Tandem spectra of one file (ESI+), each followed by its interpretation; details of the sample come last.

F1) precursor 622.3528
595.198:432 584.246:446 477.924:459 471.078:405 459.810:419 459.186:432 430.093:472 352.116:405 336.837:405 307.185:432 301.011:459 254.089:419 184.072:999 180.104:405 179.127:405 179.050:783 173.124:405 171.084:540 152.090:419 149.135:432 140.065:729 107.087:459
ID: Precursor ion composition C33H53NO8P+; no structure assigned. Retention time: 773 s.
Annotated peaks: 107.087 C8H11+ | 179.050 C13H7O+ | 179.127 C8H19O4+ | 180.104 C10H14NO2+ | 184.072 C5H15NO4P+ | 352.116 C13H23NO8P+

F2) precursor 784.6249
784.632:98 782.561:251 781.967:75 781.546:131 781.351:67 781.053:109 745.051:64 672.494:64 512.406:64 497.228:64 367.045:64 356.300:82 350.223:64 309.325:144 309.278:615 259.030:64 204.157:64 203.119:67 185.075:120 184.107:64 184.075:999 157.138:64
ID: The ion is best explained as C45H87NO7P+. Retention time: 953 s.
Annotated peaks: 309.278 C20H37O2+ | 512.406 C26H59NO6P+ | 672.494 C37H71NO7P+
